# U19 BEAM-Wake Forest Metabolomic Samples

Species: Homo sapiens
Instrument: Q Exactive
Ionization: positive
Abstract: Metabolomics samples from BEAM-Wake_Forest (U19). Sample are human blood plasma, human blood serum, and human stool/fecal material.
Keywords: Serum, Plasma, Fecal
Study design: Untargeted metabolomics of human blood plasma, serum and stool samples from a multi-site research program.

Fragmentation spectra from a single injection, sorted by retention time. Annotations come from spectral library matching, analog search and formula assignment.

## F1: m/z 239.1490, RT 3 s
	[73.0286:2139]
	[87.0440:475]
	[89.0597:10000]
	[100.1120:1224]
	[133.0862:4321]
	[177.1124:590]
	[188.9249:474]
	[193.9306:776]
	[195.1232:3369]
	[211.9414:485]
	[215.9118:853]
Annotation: Composition C10H23O6+; not identified further. May be an in-source fragment. (p = 1.00).
Peaks: 73.0286 C3H5O2+ (loss of C7H18O4); 87.0440 C4H7O2+ (loss of C6H16O4); 89.0597 C4H9O2+ (loss of C6H14O4); 133.0862 C6H13O3+ (loss of C4H10O3); 177.1124 C8H17O4+ (loss of C2H6O2); 195.1232 C8H19O5+ (loss of C2H4O)

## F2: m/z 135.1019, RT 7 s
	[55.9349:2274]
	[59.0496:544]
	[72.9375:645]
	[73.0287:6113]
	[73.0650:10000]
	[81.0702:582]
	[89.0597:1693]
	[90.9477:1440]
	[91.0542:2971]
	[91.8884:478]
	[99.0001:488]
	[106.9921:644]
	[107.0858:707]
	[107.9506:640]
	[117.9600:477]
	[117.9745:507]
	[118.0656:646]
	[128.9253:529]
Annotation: C6H15O3+; most likely C6H14O3 as [M+H]+. No structure assigned. Class: Organooxygen compounds. (p = 0.94).
Peaks: 59.0496 C3H7O+ (loss of C3H8O2); 73.0287 C3H5O2+ (loss of C3H10O); 73.0650 C4H9O+ (loss of C2H6O2); 81.0702 C6H9+ (loss of 3 H2O); 89.0597 C4H9O2+ (loss of C2H6O)

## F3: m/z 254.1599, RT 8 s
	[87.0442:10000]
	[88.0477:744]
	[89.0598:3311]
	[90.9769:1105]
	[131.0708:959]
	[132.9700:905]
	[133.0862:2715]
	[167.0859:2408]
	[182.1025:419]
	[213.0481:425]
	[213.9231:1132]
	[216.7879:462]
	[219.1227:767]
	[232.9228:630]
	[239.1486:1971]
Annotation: C10H24NO6+; most likely C10H20O6 as [M+NH4]+. No structure assigned. (p = 0.99).
Peaks: 87.0442 C4H7O2+ (loss of C6H17NO4); 89.0598 C4H9O2+ (loss of C6H15NO4); 131.0708 C6H11O3+ (loss of C4H13NO3); 133.0862 C6H13O3+ (loss of C4H11NO3); 182.1025 C6H16NO5+ (loss of C4H8O); 219.1227 C10H19O5+ (loss of H2O + NH3)
Structure candidates for C10H20O6 [M+NH4]+, most likely first: 0.30 O=CCOCCOCCOCCOCCO; 0.07 1,4,7,10,13-pentaoxacyclopentadecan-2-ol, OC1COCCOCCOCCOCCO1; 0.03 methyl 3-[2-[2-(2-hydroxyethoxy)ethoxy]ethoxy]propanoate, COC(=O)CCOCCOCCOCCO; 0.60 something else

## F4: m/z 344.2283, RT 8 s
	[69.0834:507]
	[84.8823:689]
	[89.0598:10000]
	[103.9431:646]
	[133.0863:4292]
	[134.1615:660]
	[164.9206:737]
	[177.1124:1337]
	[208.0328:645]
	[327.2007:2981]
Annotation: heptaethylene glycol, OCCOCCOCCOCCOCCOCCOCCO or a close isomer (C14H30O8, [M+NH4]+). Class: Organooxygen compounds. (p = 0.95).
Peaks: 89.0598 C4H9O2+; 133.0863 C6H13O3+; 177.1124 C8H17O4+ (loss of C6H17NO4); 327.2007 C14H31O8+ (loss of NH3)
Structure candidates for C14H30O8 [M+NH4]+, most likely first: 0.47 heptaethylene glycol, OCCOCCOCCOCCOCCOCCOCCO; 0.53 something else

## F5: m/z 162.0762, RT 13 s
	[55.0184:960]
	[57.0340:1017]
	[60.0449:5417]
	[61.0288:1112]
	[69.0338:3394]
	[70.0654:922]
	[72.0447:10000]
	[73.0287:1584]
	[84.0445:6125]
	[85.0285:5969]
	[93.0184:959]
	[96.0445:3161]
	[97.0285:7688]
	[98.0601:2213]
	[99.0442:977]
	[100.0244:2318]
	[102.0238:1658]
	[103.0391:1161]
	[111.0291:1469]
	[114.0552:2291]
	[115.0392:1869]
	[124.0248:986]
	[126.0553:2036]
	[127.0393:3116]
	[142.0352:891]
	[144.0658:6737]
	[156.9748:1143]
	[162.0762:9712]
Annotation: Composition C6H12NO4+; not identified further. (p = 1.00).
Peaks: 55.0184 C3H3O+ (loss of C3H9NO3); 57.0340 C3H5O+ (loss of C3H7NO3); 60.0449 C2H6NO+ (loss of C4H6O3); 61.0288 C2H5O2+ (loss of C4H7NO2); 69.0338 C4H5O+ (loss of C2H7NO3); 70.0654 C4H8N+ (loss of C2H4O4); 72.0447 C3H6NO+ (loss of C3H6O3); 73.0287 C3H5O2+ (loss of C3H7NO2); 84.0445 C4H6NO+ (loss of C2H6O3); 85.0285 C4H5O2+ (loss of C2H7NO2); 93.0184 C2H5O4+ (loss of C4H7N); 96.0445 C5H6NO+ (loss of CH6O3); 97.0285 C5H5O2+ (loss of CH7NO2); 98.0601 C5H8NO+ (loss of CH2O2 + H2O); 99.0442 C5H7O2+ (loss of CH5NO2); 103.0391 C4H7O3+ (loss of C2H5NO); 114.0552 C5H8NO2+ (loss of CH4O2); 115.0392 C5H7O3+ (loss of CH5NO); 126.0553 C6H8NO2+ (loss of 2 H2O); 127.0393 C6H7O3+ (loss of H2O + NH3); 144.0658 C6H10NO3+ (loss of H2O); 162.0762 C6H12NO4+ precursor

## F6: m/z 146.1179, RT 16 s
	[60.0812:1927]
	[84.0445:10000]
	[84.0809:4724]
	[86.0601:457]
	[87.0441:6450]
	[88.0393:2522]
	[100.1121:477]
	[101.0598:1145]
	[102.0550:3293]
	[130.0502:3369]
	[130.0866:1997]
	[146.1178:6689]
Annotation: Composition C7H16NO2+; not identified further. (p = 1.00).
Peaks: 60.0812 C3H10N+ (loss of C4H6O2); 84.0445 C4H6NO+ (loss of C3H10O); 84.0809 C5H10N+ (loss of C2H6O2); 86.0601 C4H8NO+ (loss of C3H8O); 87.0441 C4H7O2+ (loss of C3H9N); 88.0393 C3H6NO2+ (loss of C4H10); 100.1121 C6H14N+ (loss of CH2O2); 101.0598 C5H9O2+ (loss of C2H7N); 102.0550 C4H8NO2+ (loss of C3H8); 130.0866 C6H12NO2+ (loss of CH4); 146.1178 C7H16NO2+ precursor

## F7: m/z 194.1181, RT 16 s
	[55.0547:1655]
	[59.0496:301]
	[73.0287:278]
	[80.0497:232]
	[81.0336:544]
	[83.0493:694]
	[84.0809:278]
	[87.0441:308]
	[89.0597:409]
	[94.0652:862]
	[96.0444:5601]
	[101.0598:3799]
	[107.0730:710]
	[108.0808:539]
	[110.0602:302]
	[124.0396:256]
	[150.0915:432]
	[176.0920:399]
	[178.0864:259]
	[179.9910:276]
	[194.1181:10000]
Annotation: Composition C11H16NO2+; not identified further. (p = 0.93).
Peaks: 55.0547 C4H7+ (loss of C7H9NO2); 59.0496 C3H7O+ (loss of C8H9NO); 73.0287 C3H5O2+ (loss of C8H11N); 80.0497 C5H6N+ (loss of C6H10O2); 81.0336 C5H5O+ (loss of C6H11NO); 83.0493 C5H7O+ (loss of C6H9NO); 84.0809 C5H10N+ (loss of C6H6O2); 87.0441 C4H7O2+ (loss of C7H9N); 94.0652 C6H8N+ (loss of C5H8O2); 96.0444 C5H6NO+ (loss of C6H10O); 101.0598 C5H9O2+ (loss of C6H7N); 107.0730 C7H9N+•; 108.0808 C7H10N+ (loss of C4H6O2); 110.0602 C6H8NO+ (loss of C5H8O); 124.0396 C6H6NO2+ (loss of C5H10); 150.0915 C9H12NO+ (loss of C2H4O); 178.0864 C10H12NO2+ (loss of CH4); 194.1181 C11H16NO2+ precursor

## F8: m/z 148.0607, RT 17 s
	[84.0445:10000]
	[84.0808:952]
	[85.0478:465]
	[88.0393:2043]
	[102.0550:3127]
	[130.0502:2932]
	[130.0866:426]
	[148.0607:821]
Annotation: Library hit: glutamic acid; C5H9NO4; [M+H]+; NC(CCC(=O)O)C(=O)O.
Peaks: 84.0445 C4H6NO+ (loss of CH2O2 + H2O); 102.0550 C4H8NO2+ (loss of CH2O2); 130.0502 C5H8NO3+ (loss of H2O); 148.0607 C5H10NO4+ precursor

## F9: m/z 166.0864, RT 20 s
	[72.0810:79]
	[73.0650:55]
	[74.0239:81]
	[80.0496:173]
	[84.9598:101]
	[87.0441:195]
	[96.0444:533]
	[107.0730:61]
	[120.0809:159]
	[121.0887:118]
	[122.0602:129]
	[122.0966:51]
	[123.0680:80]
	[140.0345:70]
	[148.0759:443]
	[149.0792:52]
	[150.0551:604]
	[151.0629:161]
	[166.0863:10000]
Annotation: Composition C9H12NO2+; not identified further. (p = 1.00).
Peaks: 73.0650 C4H9O+ (loss of C5H3NO); 74.0239 C2H4NO2+ (loss of C7H8); 80.0496 C5H6N+ (loss of C4H6O2); 87.0441 C4H7O2+ (loss of C5H5N); 96.0444 C5H6NO+ (loss of C4H6O); 107.0730 C7H9N+•; 120.0809 C8H10N+ (loss of CH2O2); 121.0887 C8H11N+•; 122.0602 C7H8NO+ (loss of C2H4O); 122.0966 C8H12N+ (loss of CO2); 123.0680 C7H9NO+•; 148.0759 C9H10NO+ (loss of H2O); 150.0551 C8H8NO2+ (loss of CH4); 151.0629 C8H9NO2+•; 166.0863 C9H12NO2+ precursor

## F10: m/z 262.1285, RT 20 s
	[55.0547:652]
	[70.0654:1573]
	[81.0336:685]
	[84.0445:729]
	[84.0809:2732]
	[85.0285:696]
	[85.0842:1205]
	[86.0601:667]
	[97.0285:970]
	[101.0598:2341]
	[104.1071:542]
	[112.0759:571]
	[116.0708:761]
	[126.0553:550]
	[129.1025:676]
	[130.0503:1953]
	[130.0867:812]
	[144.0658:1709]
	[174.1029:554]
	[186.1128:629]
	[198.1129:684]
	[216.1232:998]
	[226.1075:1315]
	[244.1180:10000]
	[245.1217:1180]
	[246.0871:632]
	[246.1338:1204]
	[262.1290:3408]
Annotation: Composition C11H20NO6+; not identified further. (p = 1.00).
Peaks: 55.0547 C4H7+; 70.0654 C4H8N+ (loss of C7H12O6); 81.0336 C5H5O+ (loss of C6H15NO5); 84.0445 C4H6NO+ (loss of C7H14O5); 84.0809 C5H10N+ (loss of C6H10O6); 85.0285 C4H5O2+ (loss of C7H15NO4); 86.0601 C4H8NO+ (loss of C7H12O5); 97.0285 C5H5O2+ (loss of C6H15NO4); 101.0598 C5H9O2+ (loss of C6H11NO4); 104.1071 C5H14NO+ (loss of C6H6O5); 112.0759 C6H10NO+ (loss of C5H10O5); 116.0708 C5H10NO2+ (loss of C6H10O4); 126.0553 C6H8NO2+ (loss of C5H12O4); 130.0503 C5H8NO3+ (loss of C6H12O3); 130.0867 C6H12NO2+ (loss of C5H8O4); 144.0658 C6H10NO3+ (loss of C5H10O3); 186.1128 C9H16NO3+ (loss of C2H4O3); 198.1129 C10H16NO3+ (loss of CH2O2 + H2O); 216.1232 C10H18NO4+ (loss of CH2O2); 226.1075 C11H16NO4+ (loss of 2 H2O); 244.1180 C11H18NO5+ (loss of H2O); 262.1290 C11H20NO6+ precursor

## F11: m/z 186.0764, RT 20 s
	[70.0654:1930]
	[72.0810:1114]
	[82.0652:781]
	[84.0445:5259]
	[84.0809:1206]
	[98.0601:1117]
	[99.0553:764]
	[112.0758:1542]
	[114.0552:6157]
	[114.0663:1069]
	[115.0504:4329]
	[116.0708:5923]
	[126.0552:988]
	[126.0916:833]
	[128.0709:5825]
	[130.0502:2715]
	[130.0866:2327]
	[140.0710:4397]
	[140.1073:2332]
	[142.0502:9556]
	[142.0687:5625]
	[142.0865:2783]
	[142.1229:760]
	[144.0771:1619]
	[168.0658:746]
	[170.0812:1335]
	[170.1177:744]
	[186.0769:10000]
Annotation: Composition C8H12NO4+; not identified further. (p = 1.00).
Peaks: 70.0654 C4H8N+ (loss of C4H4O4); 72.0810 C4H10N+ (loss of C4H2O4); 82.0652 C5H8N+ (loss of C3H4O4); 84.0445 C4H6NO+ (loss of C4H6O3); 84.0809 C5H10N+ (loss of C3H2O4); 98.0601 C5H8NO+ (loss of C3H4O3); 112.0758 C6H10NO+ (loss of C2H2O3); 114.0552 C5H8NO2+ (loss of C3H4O2); 116.0708 C5H10NO2+ (loss of C3H2O2); 126.0552 C6H8NO2+ (loss of C2H4O2); 128.0709 C6H10NO2+ (loss of C2H2O2); 130.0502 C5H8NO3+ (loss of C3H4O); 130.0866 C6H12NO2+ (loss of C2O2); 140.0710 C7H10NO2+ (loss of CH2O2); 142.0502 C6H8NO3+ (loss of C2H4O); 142.0865 C7H12NO2+ (loss of CO2); 168.0658 C8H10NO3+ (loss of H2O); 186.0769 C8H12NO4+ precursor

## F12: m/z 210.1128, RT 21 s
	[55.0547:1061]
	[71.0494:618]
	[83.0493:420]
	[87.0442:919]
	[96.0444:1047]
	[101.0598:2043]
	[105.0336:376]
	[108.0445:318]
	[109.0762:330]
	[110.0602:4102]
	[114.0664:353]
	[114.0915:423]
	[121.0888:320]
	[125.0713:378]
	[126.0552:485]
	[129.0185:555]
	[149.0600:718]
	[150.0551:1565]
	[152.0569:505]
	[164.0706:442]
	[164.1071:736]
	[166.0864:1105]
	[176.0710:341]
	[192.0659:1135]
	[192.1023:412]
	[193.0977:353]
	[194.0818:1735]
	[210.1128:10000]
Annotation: C11H16NO3+; most likely C11H15NO3 as [M+H]+. No structure assigned. (p = 0.78).
Peaks: 55.0547 C4H7+ (loss of C7H9NO3); 71.0494 C4H7O+ (loss of C7H9NO2); 83.0493 C5H7O+ (loss of C6H9NO2); 87.0442 C4H7O2+ (loss of C7H9NO); 96.0444 C5H6NO+ (loss of C6H10O2); 101.0598 C5H9O2+ (loss of C6H7NO); 105.0336 C7H5O+ (loss of C4H11NO2); 108.0445 C6H6NO+ (loss of C5H10O2); 110.0602 C6H8NO+ (loss of C5H8O2); 114.0915 C6H12NO+ (loss of C5H4O2); 126.0552 C6H8NO2+ (loss of C5H8O); 149.0600 C9H9O2+ (loss of C2H7NO); 150.0551 C8H8NO2+ (loss of C3H8O); 164.0706 C9H10NO2+ (loss of C2H6O); 164.1071 C10H14NO+ (loss of CH2O2); 166.0864 C9H12NO2+ (loss of C2H4O); 176.0710 C10H10NO2+ (loss of CH6O); 192.1023 C11H14NO2+ (loss of H2O); 194.0818 C10H12NO3+ (loss of CH4); 210.1128 C11H16NO3+ precursor

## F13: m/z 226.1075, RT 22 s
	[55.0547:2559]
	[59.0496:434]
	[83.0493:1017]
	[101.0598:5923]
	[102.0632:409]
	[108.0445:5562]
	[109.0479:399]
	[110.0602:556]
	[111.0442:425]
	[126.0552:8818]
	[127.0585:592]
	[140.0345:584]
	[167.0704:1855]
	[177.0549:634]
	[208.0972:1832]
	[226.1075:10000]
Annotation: C11H16NO4+; most likely C11H15NO4 as [M+H]+. No structure assigned. (p = 0.85).
Peaks: 55.0547 C4H7+ (loss of C7H9NO4); 59.0496 C3H7O+ (loss of C8H9NO3); 83.0493 C5H7O+ (loss of C6H9NO3); 101.0598 C5H9O2+ (loss of C6H7NO2); 108.0445 C6H6NO+ (loss of C5H10O3); 110.0602 C6H8NO+ (loss of C5H8O3); 111.0442 C6H7O2+ (loss of C5H9NO2); 126.0552 C6H8NO2+ (loss of C5H8O2); 140.0345 C6H6NO3+ (loss of C5H10O); 167.0704 C9H11O3+ (loss of C2H5NO); 177.0549 C10H9O3+ (loss of CH7NO); 208.0972 C11H14NO3+ (loss of H2O); 226.1075 C11H16NO4+ precursor

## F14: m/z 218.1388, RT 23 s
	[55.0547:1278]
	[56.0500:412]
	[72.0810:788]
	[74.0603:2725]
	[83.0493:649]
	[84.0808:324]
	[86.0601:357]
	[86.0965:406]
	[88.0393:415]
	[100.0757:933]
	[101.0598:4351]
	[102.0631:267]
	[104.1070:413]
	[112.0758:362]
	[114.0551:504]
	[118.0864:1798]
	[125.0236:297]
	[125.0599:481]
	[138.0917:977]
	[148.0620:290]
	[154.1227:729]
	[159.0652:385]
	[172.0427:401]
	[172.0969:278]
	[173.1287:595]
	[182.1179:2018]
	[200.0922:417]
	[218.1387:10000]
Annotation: Composition C10H20NO4+; not identified further. (p = 1.00).
Peaks: 55.0547 C4H7+ (loss of C6H13NO4); 56.0500 C3H6N+ (loss of C7H14O4); 72.0810 C4H10N+ (loss of C6H10O4); 74.0603 C3H8NO+ (loss of C7H12O3); 83.0493 C5H7O+ (loss of C5H13NO3); 84.0808 C5H10N+ (loss of C5H10O4); 86.0601 C4H8NO+ (loss of C6H12O3); 86.0965 C5H12N+ (loss of C5H8O4); 88.0393 C3H6NO2+ (loss of C7H14O2); 100.0757 C5H10NO+ (loss of C5H10O3); 101.0598 C5H9O2+ (loss of C5H11NO2); 104.1070 C5H14NO+ (loss of C5H6O3); 112.0758 C6H10NO+ (loss of C4H10O3); 114.0551 C5H8NO2+ (loss of C5H12O2); 118.0864 C5H12NO2+ (loss of C5H8O2); 125.0599 C7H9O2+ (loss of C3H11NO2); 138.0917 C8H12NO+ (loss of C2H8O3); 154.1227 C9H16NO+ (loss of CH2O2 + H2O); 159.0652 C7H11O4+ (loss of C3H9N); 172.0969 C8H14NO3+ (loss of C2H6O); 182.1179 C10H16NO2+ (loss of 2 H2O); 218.1387 C10H20NO4+ precursor

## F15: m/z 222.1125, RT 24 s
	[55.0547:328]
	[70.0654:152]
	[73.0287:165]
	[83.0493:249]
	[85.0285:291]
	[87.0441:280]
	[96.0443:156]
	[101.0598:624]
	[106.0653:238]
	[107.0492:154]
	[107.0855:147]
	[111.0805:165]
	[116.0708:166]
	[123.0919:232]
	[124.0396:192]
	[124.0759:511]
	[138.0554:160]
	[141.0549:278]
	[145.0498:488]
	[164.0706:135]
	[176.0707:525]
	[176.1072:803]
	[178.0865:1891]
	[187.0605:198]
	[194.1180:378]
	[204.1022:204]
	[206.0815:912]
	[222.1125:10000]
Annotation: Composition C12H16NO3+; not identified further. (p = 0.99).
Peaks: 55.0547 C4H7+ (loss of C8H9NO3); 70.0654 C4H8N+ (loss of C8H8O3); 73.0287 C3H5O2+ (loss of C9H11NO); 83.0493 C5H7O+ (loss of C7H9NO2); 85.0285 C4H5O2+ (loss of C8H11NO); 87.0441 C4H7O2+ (loss of C8H9NO); 96.0443 C5H6NO+ (loss of C7H10O2); 101.0598 C5H9O2+ (loss of C7H7NO); 106.0653 C7H8N+ (loss of C5H8O3); 107.0492 C7H7O+ (loss of C5H9NO2); 107.0855 C8H11+ (loss of C4H5NO3); 111.0805 C7H11O+ (loss of C5H5NO2); 116.0708 C5H10NO2+ (loss of C7H6O); 124.0396 C6H6NO2+ (loss of C6H10O); 124.0759 C7H10NO+ (loss of C5H6O2); 138.0554 C7H8NO2+ (loss of C5H8O); 141.0549 C7H9O3+ (loss of C5H7N); 164.0706 C9H10NO2+ (loss of C3H6O); 176.0707 C10H10NO2+ (loss of C2H6O); 176.1072 C11H14NO+ (loss of CH2O2); 178.0865 C10H12NO2+ (loss of C2H4O); 194.1180 C11H16NO2+ (loss of CO); 204.1022 C12H14NO2+ (loss of H2O); 206.0815 C11H12NO3+ (loss of CH4); 222.1125 C12H16NO3+ precursor

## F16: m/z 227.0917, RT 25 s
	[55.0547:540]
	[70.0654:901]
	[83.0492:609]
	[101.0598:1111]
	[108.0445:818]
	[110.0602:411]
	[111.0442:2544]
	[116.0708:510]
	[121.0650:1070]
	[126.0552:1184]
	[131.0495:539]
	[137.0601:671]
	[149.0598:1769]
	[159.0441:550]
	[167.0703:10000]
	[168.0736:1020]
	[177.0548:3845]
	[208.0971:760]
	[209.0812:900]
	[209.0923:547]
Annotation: C11H15O5+; most likely C11H14O5 as [M+H]+. No structure assigned. (p = 0.96).
Peaks: 55.0547 C4H7+ (loss of C7H8O5); 83.0492 C5H7O+ (loss of C6H8O4); 101.0598 C5H9O2+ (loss of C6H6O3); 111.0442 C6H7O2+ (loss of C5H8O3); 121.0650 C8H9O+ (loss of C3H6O4); 131.0495 C9H7O+ (loss of C2H8O4); 137.0601 C8H9O2+ (loss of C3H6O3); 149.0598 C9H9O2+ (loss of C2H6O3); 159.0441 C10H7O2+ (loss of CH8O3); 167.0703 C9H11O3+ (loss of C2H4O2); 177.0548 C10H9O3+ (loss of CH6O2); 209.0812 C11H13O4+ (loss of H2O)

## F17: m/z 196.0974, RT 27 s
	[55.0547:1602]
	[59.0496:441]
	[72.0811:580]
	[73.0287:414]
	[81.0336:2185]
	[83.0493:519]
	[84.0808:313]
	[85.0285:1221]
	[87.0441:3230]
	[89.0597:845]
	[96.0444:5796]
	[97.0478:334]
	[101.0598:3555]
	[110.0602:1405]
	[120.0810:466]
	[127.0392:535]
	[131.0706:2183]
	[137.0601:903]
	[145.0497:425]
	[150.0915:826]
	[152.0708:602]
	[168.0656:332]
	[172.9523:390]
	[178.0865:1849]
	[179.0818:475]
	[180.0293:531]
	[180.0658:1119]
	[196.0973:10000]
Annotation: Composition C10H14NO3+; not identified further. (p = 1.00).
Peaks: 55.0547 C4H7+ (loss of C6H7NO3); 59.0496 C3H7O+ (loss of C7H7NO2); 72.0811 C4H10N+ (loss of C6H4O3); 73.0287 C3H5O2+ (loss of C7H9NO); 81.0336 C5H5O+ (loss of C5H9NO2); 83.0493 C5H7O+ (loss of C5H7NO2); 84.0808 C5H10N+ (loss of C5H4O3); 85.0285 C4H5O2+ (loss of C6H9NO); 87.0441 C4H7O2+ (loss of C6H7NO); 89.0597 C4H9O2+ (loss of C6H5NO); 96.0444 C5H6NO+ (loss of C5H8O2); 101.0598 C5H9O2+ (loss of C5H5NO); 110.0602 C6H8NO+ (loss of C4H6O2); 120.0810 C8H10N+ (loss of C2H4O3); 127.0392 C6H7O3+ (loss of C4H7N); 131.0706 C6H11O3+ (loss of C4H3N); 137.0601 C8H9O2+ (loss of C2H5NO); 150.0915 C9H12NO+ (loss of CH2O2); 152.0708 C8H10NO2+ (loss of C2H4O); 168.0656 C8H10NO3+ (loss of C2H4); 178.0865 C10H12NO2+ (loss of H2O); 180.0658 C9H10NO3+ (loss of CH4); 196.0973 C10H14NO3+ precursor

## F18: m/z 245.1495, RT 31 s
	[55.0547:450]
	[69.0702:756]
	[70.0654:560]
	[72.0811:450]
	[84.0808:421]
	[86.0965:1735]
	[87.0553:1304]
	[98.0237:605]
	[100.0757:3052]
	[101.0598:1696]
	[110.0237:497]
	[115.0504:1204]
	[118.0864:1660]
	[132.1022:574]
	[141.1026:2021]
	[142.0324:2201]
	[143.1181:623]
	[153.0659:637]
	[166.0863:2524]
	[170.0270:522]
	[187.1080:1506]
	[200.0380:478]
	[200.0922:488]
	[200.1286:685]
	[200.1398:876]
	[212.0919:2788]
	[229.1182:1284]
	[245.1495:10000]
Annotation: Composition C11H21N2O4+; not identified further. Class: Carboxylic acids and derivatives. (p = 0.99).
Peaks: 55.0547 C4H7+ (loss of C7H14N2O4); 69.0702 C5H9+ (loss of C6H12N2O4); 70.0654 C4H8N+ (loss of C7H13NO4); 72.0811 C4H10N+ (loss of C7H11NO4); 84.0808 C5H10N+ (loss of C6H11NO4); 86.0965 C5H12N+ (loss of C6H9NO4); 87.0553 C3H7N2O+ (loss of C8H14O3); 98.0237 C4H4NO2+ (loss of C7H17NO2); 100.0757 C5H10NO+ (loss of C6H11NO3); 101.0598 C5H9O2+ (loss of C6H12N2O2); 110.0237 C5H4NO2+ (loss of C6H17NO2); 115.0504 C4H7N2O2+ (loss of C7H14O2); 118.0864 C5H12NO2+ (loss of C6H9NO2); 132.1022 C6H14NO2+ (loss of C5H7NO2); 141.1026 C7H13N2O+ (loss of C4H8O3); 143.1181 C7H15N2O+ (loss of C4H6O3); 166.0863 C9H12NO2+ (loss of C2H9NO2); 187.1080 C8H15N2O3+ (loss of C3H6O); 200.0922 C9H14NO4+ (loss of C2H7N); 200.1286 C10H18NO3+ (loss of CH3NO); 229.1182 C10H17N2O4+ (loss of CH4); 245.1495 C11H21N2O4+ precursor

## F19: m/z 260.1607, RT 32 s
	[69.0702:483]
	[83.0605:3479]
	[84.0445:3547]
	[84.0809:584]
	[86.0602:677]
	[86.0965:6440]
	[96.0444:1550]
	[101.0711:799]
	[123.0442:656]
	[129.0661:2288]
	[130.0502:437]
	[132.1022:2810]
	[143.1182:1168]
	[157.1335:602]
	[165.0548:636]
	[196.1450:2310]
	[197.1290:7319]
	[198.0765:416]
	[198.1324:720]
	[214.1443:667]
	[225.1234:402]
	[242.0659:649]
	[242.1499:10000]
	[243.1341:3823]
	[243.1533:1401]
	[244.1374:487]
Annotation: C11H22N3O4+; most likely C11H21N3O4 as [M+H]+. No structure assigned. Class: Carboxylic acids and derivatives. (p = 0.98).
Peaks: 69.0702 C5H9+ (loss of C6H13N3O4); 83.0605 C4H7N2+ (loss of C7H15NO4); 84.0445 C4H6NO+ (loss of C7H16N2O3); 84.0809 C5H10N+ (loss of C6H12N2O4); 86.0602 C4H8NO+ (loss of C7H14N2O3); 86.0965 C5H12N+ (loss of C6H10N2O4); 96.0444 C5H6NO+ (loss of C6H16N2O3); 101.0711 C4H9N2O+ (loss of C7H13NO3); 123.0442 C7H7O2+ (loss of C4H15N3O2); 129.0661 C5H9N2O2+ (loss of C6H13NO2); 130.0502 C5H8NO3+ (loss of C6H14N2O); 132.1022 C6H14NO2+ (loss of C5H8N2O2); 143.1182 C7H15N2O+ (loss of C4H7NO3); 157.1335 C8H17N2O+ (loss of C3H5NO3); 196.1450 C10H18N3O+ (loss of CH2O2 + H2O); 197.1290 C10H17N2O2+ (loss of CH5NO2); 225.1234 C11H17N2O3+ (loss of H2O + NH3); 242.1499 C11H20N3O3+ (loss of H2O); 243.1341 C11H19N2O4+ (loss of NH3)
Structure candidates for C11H21N3O4 [M+H]+, most likely first: 0.10 Gln-Ile, CCC(C)C(NC(=O)C(N)CCC(N)=O)C(=O)O; 0.06 Gln-Leu, CC(C)CC(NC(=O)C(N)CCC(N)=O)C(=O)O; 0.84 something else

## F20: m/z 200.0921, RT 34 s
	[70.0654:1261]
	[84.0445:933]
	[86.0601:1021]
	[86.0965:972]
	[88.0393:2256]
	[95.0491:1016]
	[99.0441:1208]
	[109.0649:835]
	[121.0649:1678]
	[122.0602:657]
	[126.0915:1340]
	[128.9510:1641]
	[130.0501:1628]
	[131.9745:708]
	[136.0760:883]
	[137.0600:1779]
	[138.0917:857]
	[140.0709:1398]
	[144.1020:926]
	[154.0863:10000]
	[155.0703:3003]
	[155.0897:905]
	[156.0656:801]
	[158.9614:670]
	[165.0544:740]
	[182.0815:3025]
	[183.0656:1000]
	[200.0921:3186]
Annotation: Composition C9H14NO4+; not identified further. (p = 0.99).
Peaks: 70.0654 C4H8N+ (loss of C5H6O4); 84.0445 C4H6NO+ (loss of C5H8O3); 86.0601 C4H8NO+ (loss of C5H6O3); 86.0965 C5H12N+ (loss of C4H2O4); 88.0393 C3H6NO2+ (loss of C6H8O2); 95.0491 C6H7O+ (loss of C3H7NO3); 99.0441 C5H7O2+ (loss of C4H7NO2); 109.0649 C7H9O+ (loss of C2H5NO3); 121.0649 C8H9O+ (loss of CH5NO3); 122.0602 C7H8NO+ (loss of C2H6O3); 126.0915 C7H12NO+ (loss of C2H2O3); 130.0501 C5H8NO3+ (loss of C4H6O); 136.0760 C8H10NO+ (loss of CH2O2 + H2O); 137.0600 C8H9O2+ (loss of CH5NO2); 138.0917 C8H12NO+ (loss of CH2O3); 140.0709 C7H10NO2+ (loss of C2H4O2); 144.1020 C7H14NO2+ (loss of C2O2); 154.0863 C8H12NO2+ (loss of CH2O2); 155.0703 C8H11O3+ (loss of CH3NO); 156.0656 C7H10NO3+ (loss of C2H4O); 165.0544 C9H9O3+ (loss of H2O + NH3); 182.0815 C9H12NO3+ (loss of H2O); 183.0656 C9H11O4+ (loss of NH3); 200.0921 C9H14NO4+ precursor
